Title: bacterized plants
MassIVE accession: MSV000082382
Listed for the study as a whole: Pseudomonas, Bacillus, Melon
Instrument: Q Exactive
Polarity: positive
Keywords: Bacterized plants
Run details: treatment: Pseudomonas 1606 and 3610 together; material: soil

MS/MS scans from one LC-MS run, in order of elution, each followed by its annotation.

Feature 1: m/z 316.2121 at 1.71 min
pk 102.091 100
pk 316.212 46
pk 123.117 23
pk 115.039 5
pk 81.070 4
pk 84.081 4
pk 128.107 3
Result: C16H30NO5+; most likely C16H29NO5 as [M+H]+. No structure assigned.
Possible structures for C16H29NO5 [M+H]+ (probability): 0.11 COC(=O)CCC(=O)OCCN1C(C)(C)CC(O)CC1(C)C; 0.03 CC1(C)CC(OC(=O)CCCC(=O)O)CC(C)(C)N1CCO (in silico); 0.03 COC(=O)CCC(=O)OC1CC(C)(C)N(CCO)C(C)(C)C1 (in silico); 0.83 none of these
Peaks: 81.070 C6H9+; 84.081 C5H10N+; 102.091 C5H12NO+; 115.039 C5H7O3+; 123.117 C9H15+; 316.212 precursor

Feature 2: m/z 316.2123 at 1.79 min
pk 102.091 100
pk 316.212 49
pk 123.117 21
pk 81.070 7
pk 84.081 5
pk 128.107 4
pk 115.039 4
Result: C16H30NO5+; most likely C16H29NO5 as [M+H]+. No structure assigned.
Possible structures for C16H29NO5 [M+H]+ (probability): 0.11 COC(=O)CCC(=O)OCCN1C(C)(C)CC(O)CC1(C)C; 0.03 CC1(C)CC(OC(=O)CCCC(=O)O)CC(C)(C)N1CCO (in silico); 0.03 COC(=O)CCC(=O)OC1CC(C)(C)N(CCO)C(C)(C)C1 (in silico); 0.83 none of these
Peaks: 81.070 C6H9+; 84.081 C5H10N+; 102.091 C5H12NO+; 123.117 C9H15+; 316.212 precursor

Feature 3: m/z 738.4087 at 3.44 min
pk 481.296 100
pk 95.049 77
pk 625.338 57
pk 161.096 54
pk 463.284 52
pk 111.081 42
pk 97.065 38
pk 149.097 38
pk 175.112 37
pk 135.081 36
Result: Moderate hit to Cucurbitacin B 2-O-beta-D-glucoside, CC(=O)OC(C)(C)C=CC(=O)C(C)(O)C1C(O)CC2(C)C3CC=C4C(CC(OC5OC(CO)C(O)C(O)C5O)C(=O)C4(C)C)C3(C)C(=O)CC12C; C38H56O13 as [M+NH4]+. The formula is firmer than the structure.
Peaks: 95.049 C6H7O+; 97.065 C6H9O+; 111.081 C7H11O+; 135.081 C9H11O+; 149.097 C10H13O+; 161.096 C11H13O+; 175.112 C12H15O+; 481.296 C30H41O5+

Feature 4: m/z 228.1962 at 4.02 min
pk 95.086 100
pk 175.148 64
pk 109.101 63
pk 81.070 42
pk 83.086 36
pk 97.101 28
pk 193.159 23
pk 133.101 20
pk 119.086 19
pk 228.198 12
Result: Ion formula C13H26NO2+; adduct and structure open.
Peaks: 81.070 C6H9+; 83.086 C6H11+; 95.086 C7H11+; 97.101 C7H13+; 109.101 C8H13+; 119.086 C9H11+; 133.101 C10H13+ (C3H13NO2 lost); 175.148 C13H19+ (2 H2O + NH3 lost); 193.159 C13H21O+ (H2O + NH3 lost); 228.198 precursor

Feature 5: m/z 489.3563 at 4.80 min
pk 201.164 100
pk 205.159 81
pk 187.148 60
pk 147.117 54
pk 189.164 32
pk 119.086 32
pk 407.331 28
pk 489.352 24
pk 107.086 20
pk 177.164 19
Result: Level 3: C30H48O5 | [M+H]+ | euscaphic acid or isomer | CC1CCC2(C(=O)O)CCC3(C)C(=CCC4C5(C)CC(O)C(O)C(C)(C)C5CCC43C)C2C1(C)O Ambiguous: arjunic acid (CC1(C)CCC2(C(=O)O)CCC3(C)C(=CCC4C5(C)CC(O)C(O)C(C)(C)C5CCC43C)C2C1O) fits too.
Peaks: 107.086 C8H11+; 119.086 C9H11+; 147.117 C11H15+; 177.164 C13H21+; 187.148 C14H19+; 189.164 C14H21+; 201.164 C15H21+; 205.159 C14H21O+; 407.331 C29H43O+ (CH6O4 lost)

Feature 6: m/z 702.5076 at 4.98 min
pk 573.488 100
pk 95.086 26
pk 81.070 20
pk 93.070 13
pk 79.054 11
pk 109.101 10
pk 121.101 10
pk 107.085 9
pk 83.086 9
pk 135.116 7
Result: Ion formula C38H73NO8P+; adduct and structure open.
Peaks: 79.054 C6H7+; 81.070 C6H9+; 83.086 C6H11+; 93.070 C7H9+; 95.086 C7H11+; 107.085 C8H11+; 109.101 C8H13+; 121.101 C9H13+; 135.116 C10H15+; 573.488 C37H65O4+

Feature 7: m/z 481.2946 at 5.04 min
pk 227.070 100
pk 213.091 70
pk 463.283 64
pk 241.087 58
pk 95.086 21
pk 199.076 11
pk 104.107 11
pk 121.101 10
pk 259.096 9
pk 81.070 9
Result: Ion formula C30H41O5+; adduct and structure open.
Peaks: 81.070 C6H9+; 95.086 C7H11+; 121.101 C9H13+; 199.076 C13H11O2+; 213.091 C14H13O2+; 227.070 C14H11O3+; 241.087 C15H13O3+; 259.096 C15H15O4+; 463.283 C30H39O4+ (H2O lost)

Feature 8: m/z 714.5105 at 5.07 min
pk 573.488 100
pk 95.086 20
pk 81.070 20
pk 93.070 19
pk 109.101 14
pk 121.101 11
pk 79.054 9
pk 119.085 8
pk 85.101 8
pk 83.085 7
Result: [M+H]+ of PE 34:3, C39H72NO8P (rule-based lipid annotation). Only the total of carbons and double bonds is known.
Peaks: 79.054 C6H7+; 81.070 C6H9+; 83.085 C6H11+; 85.101 C6H13+; 93.070 C7H9+; 95.086 C7H11+; 109.101 C8H13+; 119.085 C9H11+; 121.101 C9H13+; 573.488 C37H65O4+

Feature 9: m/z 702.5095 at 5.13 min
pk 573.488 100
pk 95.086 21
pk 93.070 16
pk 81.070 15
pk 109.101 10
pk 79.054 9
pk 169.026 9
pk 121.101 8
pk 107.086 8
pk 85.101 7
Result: Ion formula C38H73NO8P+; adduct and structure open. Class: Glycerophospholipids.
Peaks: 79.054 C6H7+; 81.070 C6H9+; 85.101 C6H13+; 93.070 C7H9+; 95.086 C7H11+; 107.086 C8H11+; 109.101 C8H13+; 121.101 C9H13+; 169.026 C4H10O5P+; 573.488 C37H65O4+

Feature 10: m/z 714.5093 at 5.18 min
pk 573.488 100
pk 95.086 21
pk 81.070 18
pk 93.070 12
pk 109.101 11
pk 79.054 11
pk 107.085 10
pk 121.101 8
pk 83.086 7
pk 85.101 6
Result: Fragments are those of a phosphatidylethanolamine. Mass fits PE 34:3, C39H72NO8P, as [M+H]+.
Peaks: 79.054 C6H7+; 81.070 C6H9+; 83.086 C6H11+; 85.101 C6H13+; 93.070 C7H9+; 95.086 C7H11+; 107.085 C8H11+; 109.101 C8H13+; 121.101 C9H13+; 573.488 C37H65O4+

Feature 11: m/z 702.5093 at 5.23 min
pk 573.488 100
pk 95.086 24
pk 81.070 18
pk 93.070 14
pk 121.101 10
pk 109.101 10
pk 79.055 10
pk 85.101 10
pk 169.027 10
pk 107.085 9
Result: Ion formula C38H73NO8P+; adduct and structure open.
Peaks: 79.055 C6H7+; 81.070 C6H9+; 85.101 C6H13+; 93.070 C7H9+; 95.086 C7H11+; 107.085 C8H11+; 109.101 C8H13+; 121.101 C9H13+; 169.027 C4H10O5P+; 573.488 C37H65O4+

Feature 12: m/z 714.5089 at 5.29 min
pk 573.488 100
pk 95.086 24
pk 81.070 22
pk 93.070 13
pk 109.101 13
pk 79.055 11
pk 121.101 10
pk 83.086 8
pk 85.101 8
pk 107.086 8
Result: Fragments are those of a phosphatidylethanolamine. Mass fits PE 34:3, C39H72NO8P, as [M+H]+.
Peaks: 79.055 C6H7+; 81.070 C6H9+; 83.086 C6H11+; 85.101 C6H13+; 93.070 C7H9+; 95.086 C7H11+; 107.086 C8H11+; 109.101 C8H13+; 121.101 C9H13+; 573.488 C37H65O4+

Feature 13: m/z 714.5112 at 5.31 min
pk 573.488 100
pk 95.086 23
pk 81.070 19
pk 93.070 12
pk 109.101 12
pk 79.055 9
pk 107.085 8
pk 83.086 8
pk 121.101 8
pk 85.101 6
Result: Fragments are those of a phosphatidylethanolamine. Mass fits PE 34:3, C39H72NO8P, as [M+H]+. Sum composition; the individual chains are not resolved.
Peaks: 79.055 C6H7+; 81.070 C6H9+; 83.086 C6H11+; 85.101 C6H13+; 93.070 C7H9+; 95.086 C7H11+; 107.085 C8H11+; 109.101 C8H13+; 121.101 C9H13+; 573.488 C37H65O4+

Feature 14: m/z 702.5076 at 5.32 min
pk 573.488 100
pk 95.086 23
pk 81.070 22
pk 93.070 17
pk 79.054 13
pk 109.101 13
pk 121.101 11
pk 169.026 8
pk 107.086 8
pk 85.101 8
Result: Ion formula C38H73NO8P+; adduct and structure open.
Peaks: 79.054 C6H7+; 81.070 C6H9+; 85.101 C6H13+; 93.070 C7H9+; 95.086 C7H11+; 107.086 C8H11+; 109.101 C8H13+; 121.101 C9H13+; 169.026 C4H10O5P+; 573.488 C37H65O4+

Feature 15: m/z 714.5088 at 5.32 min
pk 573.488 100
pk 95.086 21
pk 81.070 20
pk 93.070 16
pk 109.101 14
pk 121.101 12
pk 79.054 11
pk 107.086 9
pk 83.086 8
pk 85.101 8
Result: Level 3: PE 34:3 | C39H72NO8P | [M+H]+.
Peaks: 79.054 C6H7+; 81.070 C6H9+; 83.086 C6H11+; 85.101 C6H13+; 93.070 C7H9+; 95.086 C7H11+; 107.086 C8H11+; 109.101 C8H13+; 121.101 C9H13+; 573.488 C37H65O4+

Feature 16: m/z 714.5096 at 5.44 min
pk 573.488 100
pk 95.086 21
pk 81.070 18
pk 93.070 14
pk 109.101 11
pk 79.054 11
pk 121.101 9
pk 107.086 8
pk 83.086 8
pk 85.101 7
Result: [M+H]+ of PE 34:3, C39H72NO8P (rule-based lipid annotation). Only the total of carbons and double bonds is known.
Peaks: 79.054 C6H7+; 81.070 C6H9+; 83.086 C6H11+; 85.101 C6H13+; 93.070 C7H9+; 95.086 C7H11+; 107.086 C8H11+; 109.101 C8H13+; 121.101 C9H13+; 573.488 C37H65O4+

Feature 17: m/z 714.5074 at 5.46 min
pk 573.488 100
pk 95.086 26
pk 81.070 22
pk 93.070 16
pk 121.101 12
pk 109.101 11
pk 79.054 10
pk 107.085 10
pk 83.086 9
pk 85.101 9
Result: PE 34:3, C39H72NO8P, [M+H]+; phosphatidylethanolamine by its class-specific fragments. Only the total of carbons and double bonds is known.
Peaks: 79.054 C6H7+; 81.070 C6H9+; 83.086 C6H11+; 85.101 C6H13+; 93.070 C7H9+; 95.086 C7H11+; 107.085 C8H11+; 109.101 C8H13+; 121.101 C9H13+; 573.488 C37H65O4+

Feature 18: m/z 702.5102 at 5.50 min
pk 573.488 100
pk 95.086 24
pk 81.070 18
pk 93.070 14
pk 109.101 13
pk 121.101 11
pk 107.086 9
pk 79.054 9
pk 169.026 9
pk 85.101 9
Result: Ion formula C38H73NO8P+; adduct and structure open.
Peaks: 79.054 C6H7+; 81.070 C6H9+; 85.101 C6H13+; 93.070 C7H9+; 95.086 C7H11+; 107.086 C8H11+; 109.101 C8H13+; 121.101 C9H13+; 169.026 C4H10O5P+; 573.488 C37H65O4+

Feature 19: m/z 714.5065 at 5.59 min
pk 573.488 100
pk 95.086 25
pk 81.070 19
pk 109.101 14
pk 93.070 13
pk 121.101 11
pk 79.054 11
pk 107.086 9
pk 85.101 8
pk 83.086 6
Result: Fragments are those of a phosphatidylethanolamine. Mass fits PE 34:3, C39H72NO8P, as [M+H]+. Only the total of carbons and double bonds is known.
Peaks: 79.054 C6H7+; 81.070 C6H9+; 83.086 C6H11+; 85.101 C6H13+; 93.070 C7H9+; 95.086 C7H11+; 107.086 C8H11+; 109.101 C8H13+; 121.101 C9H13+; 573.488 C37H65O4+

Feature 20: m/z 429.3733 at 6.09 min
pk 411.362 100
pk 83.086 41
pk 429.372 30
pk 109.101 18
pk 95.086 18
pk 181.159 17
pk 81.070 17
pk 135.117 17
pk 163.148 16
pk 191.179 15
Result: C29H49O2+; most likely C29H48O2 as [M+H]+. No structure assigned.
Possible structures for C29H48O2 [M+H]+ (probability): 0.25 CCC(C=CC(C)C1CCC2C3CC=C4CC(O)CCC4(C)C3(O)CCC12C)C(C)C; 0.21 CCC(C=CC(C)C1CCC2C3CC(O)=C4CC(O)CCC4(C)C3CCC12C)C(C)C; 0.14 7alpha-Hydroxystigmasterol, CCC(C=CC(C)C1CCC2C3C(O)C=C4CC(O)CCC4(C)C3CCC12C)C(C)C; 0.40 none of these
Peaks: 81.070 C6H9+; 83.086 C6H11+; 95.086 C7H11+; 109.101 C8H13+; 135.117 C10H15+; 163.148 C12H19+; 181.159 C12H21O+; 191.179 C14H23+; 411.362 C29H47O+ (H2O lost); 429.372 precursor

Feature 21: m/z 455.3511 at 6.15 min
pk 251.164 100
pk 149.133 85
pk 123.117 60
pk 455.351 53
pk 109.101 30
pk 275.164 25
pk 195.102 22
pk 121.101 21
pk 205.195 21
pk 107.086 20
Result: Ion formula C30H47O3+; adduct and structure open.
Possible structures for C30H46O3 [M+H]+ (probability): 0.20 CC1=CCCC2(CC(CC(C)C)C3=C(O2)C(C)(C)C(=O)C(C)(C)C3=O)C2CC(C)(C)C2CC1; 0.16 C=C1CCCC2(C)OC3=C(C(=O)C(C)(C)C(=O)C3(C)C)C(CC(C)C)C2CC2C1CC2(C)C; 0.12 CC(C)CC1C2=C(OC3(C)C=C4C(C(C)C)CCC(C)C4CC13)C(C)(C)C(=O)C(C)(C)C2=O; 0.07 C=C1CCC2C(CC(C)C)C3=C(OC2(C)CCC2C1CC2(C)C)C(C)(C)C(=O)C(C)(C)C3=O; 0.45 none of these
Peaks: 107.086 C8H11+; 109.101 C8H13+; 121.101 C9H13+; 123.117 C9H15+; 149.133 C11H17+; 195.102 C11H15O3+; 205.195 C15H25+; 251.164 C15H23O3+; 275.164 C17H23O3+; 455.351 precursor

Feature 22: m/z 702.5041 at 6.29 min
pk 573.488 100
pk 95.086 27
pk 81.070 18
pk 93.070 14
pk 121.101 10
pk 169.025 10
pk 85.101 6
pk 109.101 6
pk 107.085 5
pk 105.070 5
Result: Ion formula C38H73NO8P+; adduct and structure open. Class: Glycerophospholipids.
Peaks: 81.070 C6H9+; 85.101 C6H13+; 93.070 C7H9+; 95.086 C7H11+; 105.070 C8H9+; 107.085 C8H11+; 109.101 C8H13+; 121.101 C9H13+; 169.025 C4H10O5P+; 573.488 C37H65O4+

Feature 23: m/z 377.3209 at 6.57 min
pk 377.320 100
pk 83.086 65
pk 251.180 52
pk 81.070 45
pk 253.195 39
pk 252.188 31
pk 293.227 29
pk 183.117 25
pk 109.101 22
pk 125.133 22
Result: Ion formula C28H41+; adduct and structure open. Class: Steroids and steroid derivatives.
Possible structures (probability): 0.10 CC(C)C(C)C=CC(C)C1CCC2C3=CC=C4C=CCCC4(C)C3=CCC21C as [M+H]+; 0.03 1alpha-hydroxyvitamin D2, C=C1C(=CC=C2CCCC3(C)C2CCC3C(C)C=CC(C)C(C)C)CC(O)CC1O as [M+H-2H2O]+; 0.87 none of these
Peaks: 81.070 C6H9+; 83.086 C6H11+; 109.101 C8H13+; 125.133 C9H17+; 183.117 C14H15+; 251.180 C19H23+; 252.188 C19H24+•; 253.195 C19H25+; 293.227 C22H29+ (C6H12 lost); 377.320 precursor

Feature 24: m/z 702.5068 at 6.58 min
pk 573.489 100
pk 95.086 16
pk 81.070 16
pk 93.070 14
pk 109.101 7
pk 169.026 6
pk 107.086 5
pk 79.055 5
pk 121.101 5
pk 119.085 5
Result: Ion formula C38H73NO8P+; adduct and structure open.
Peaks: 79.055 C6H7+; 81.070 C6H9+; 93.070 C7H9+; 95.086 C7H11+; 107.086 C8H11+; 109.101 C8H13+; 119.085 C9H11+; 121.101 C9H13+; 169.026 C4H10O5P+; 573.489 C37H65O4+

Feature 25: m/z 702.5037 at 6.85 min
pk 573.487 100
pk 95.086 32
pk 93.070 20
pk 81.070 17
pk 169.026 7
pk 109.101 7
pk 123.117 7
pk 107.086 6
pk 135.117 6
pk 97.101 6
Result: Ion formula C38H73NO8P+; adduct and structure open.
Peaks: 81.070 C6H9+; 93.070 C7H9+; 95.086 C7H11+; 97.101 C7H13+; 107.086 C8H11+; 109.101 C8H13+; 123.117 C9H15+; 135.117 C10H15+; 169.026 C4H10O5P+; 573.487 C37H65O4+

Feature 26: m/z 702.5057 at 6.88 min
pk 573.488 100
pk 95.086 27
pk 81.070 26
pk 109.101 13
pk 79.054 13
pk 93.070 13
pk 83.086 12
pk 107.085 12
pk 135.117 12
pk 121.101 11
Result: Ion formula C38H73NO8P+; adduct and structure open.
Peaks: 79.054 C6H7+; 81.070 C6H9+; 83.086 C6H11+; 93.070 C7H9+; 95.086 C7H11+; 107.085 C8H11+; 109.101 C8H13+; 121.101 C9H13+; 135.117 C10H15+; 573.488 C37H65O4+

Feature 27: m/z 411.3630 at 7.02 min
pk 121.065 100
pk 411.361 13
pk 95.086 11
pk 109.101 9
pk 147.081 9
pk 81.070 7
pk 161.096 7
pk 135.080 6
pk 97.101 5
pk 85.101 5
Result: Ion formula C29H47O+; adduct and structure open.
Possible structures for C29H46O [M+H]+ (probability): 0.40 stigmast-1,4-dien-3-one, CCC(CCC(C)C1CCC2C3CCC4=CC(=O)C=CC4(C)C3CCC12C)C(C)C; 0.04 5DFB5B8A-B23B-476A-A16D-E3081D5A7195, CCC(CCC(C)C1CCC2C3CCC4=CC=CC(=O)C4(C)C3CCC12C)C(C)C; 0.56 none of these
Peaks: 81.070 C6H9+; 85.101 C6H13+; 95.086 C7H11+; 97.101 C7H13+; 109.101 C8H13+; 121.065 C8H9O+; 135.080 C9H11O+; 147.081 C10H11O+; 161.096 C11H13O+; 411.361 precursor

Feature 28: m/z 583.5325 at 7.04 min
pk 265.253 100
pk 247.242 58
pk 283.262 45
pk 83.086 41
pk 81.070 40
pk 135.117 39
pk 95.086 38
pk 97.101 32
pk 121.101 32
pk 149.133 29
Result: C36H71O5+; most likely C36H70O5 as [M+H]+. No structure assigned.
Possible structures for C36H70O5 [M+H]+ (probability): 0.16 12-(12-hydroxyoctadecanoyloxy)octadecanoic acid, CCCCCCC(O)CCCCCCCCCCC(=O)OC(CCCCCC)CCCCCCCCCCC(=O)O; 0.05 12-(7-hydroxyoctadecanoyloxy)octadecanoic acid, CCCCCCCCCCCC(O)CCCCCC(=O)OC(CCCCCC)CCCCCCCCCCC(=O)O; 0.03 8-hydroxyoctadecanoyl 8-hydroxyoctadecanoate, CCCCCCCCCCC(O)CCCCCCC(=O)OC(=O)CCCCCCC(O)CCCCCCCCCC; 0.76 none of these
Peaks: 81.070 C6H9+; 83.086 C6H11+; 95.086 C7H11+; 97.101 C7H13+; 121.101 C9H13+; 135.117 C10H15+; 149.133 C11H17+; 247.242 C18H31+; 265.253 C18H33O+; 283.262 C18H35O2+

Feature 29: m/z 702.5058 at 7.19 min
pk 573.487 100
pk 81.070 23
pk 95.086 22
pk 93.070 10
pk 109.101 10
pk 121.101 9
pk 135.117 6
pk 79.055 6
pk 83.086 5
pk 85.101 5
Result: Ion formula C38H73NO8P+; adduct and structure open.
Peaks: 79.055 C6H7+; 81.070 C6H9+; 83.086 C6H11+; 85.101 C6H13+; 93.070 C7H9+; 95.086 C7H11+; 109.101 C8H13+; 121.101 C9H13+; 135.117 C10H15+; 573.487 C37H65O4+

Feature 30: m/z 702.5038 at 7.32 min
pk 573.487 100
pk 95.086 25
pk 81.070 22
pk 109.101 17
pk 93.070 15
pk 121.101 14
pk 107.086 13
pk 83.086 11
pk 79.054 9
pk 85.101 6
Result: Ion formula C38H73NO8P+; adduct and structure open.
Peaks: 79.054 C6H7+; 81.070 C6H9+; 83.086 C6H11+; 85.101 C6H13+; 93.070 C7H9+; 95.086 C7H11+; 107.086 C8H11+; 109.101 C8H13+; 121.101 C9H13+; 573.487 C37H65O4+

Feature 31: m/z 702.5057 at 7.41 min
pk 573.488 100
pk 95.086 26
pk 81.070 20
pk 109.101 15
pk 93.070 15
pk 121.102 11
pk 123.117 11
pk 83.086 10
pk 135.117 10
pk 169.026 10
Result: Ion formula C38H73NO8P+; adduct and structure open. Class: Glycerophospholipids.
Peaks: 81.070 C6H9+; 83.086 C6H11+; 93.070 C7H9+; 95.086 C7H11+; 109.101 C8H13+; 121.102 C9H13+; 123.117 C9H15+; 135.117 C10H15+; 169.026 C4H10O5P+; 573.488 C37H65O4+

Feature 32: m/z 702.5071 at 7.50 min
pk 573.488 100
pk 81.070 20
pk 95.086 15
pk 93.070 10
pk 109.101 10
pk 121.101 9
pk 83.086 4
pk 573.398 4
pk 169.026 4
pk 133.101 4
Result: Ion formula C38H73NO8P+; adduct and structure open.
Peaks: 81.070 C6H9+; 83.086 C6H11+; 93.070 C7H9+; 95.086 C7H11+; 109.101 C8H13+; 121.101 C9H13+; 169.026 C4H10O5P+; 573.488 C37H65O4+

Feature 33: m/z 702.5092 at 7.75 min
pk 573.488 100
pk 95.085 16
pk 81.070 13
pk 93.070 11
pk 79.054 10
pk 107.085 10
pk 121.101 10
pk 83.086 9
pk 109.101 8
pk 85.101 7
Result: Ion formula C38H73NO8P+; adduct and structure open.
Peaks: 79.054 C6H7+; 81.070 C6H9+; 83.086 C6H11+; 85.101 C6H13+; 93.070 C7H9+; 95.085 C7H11+; 107.085 C8H11+; 109.101 C8H13+; 121.101 C9H13+; 573.488 C37H65O4+
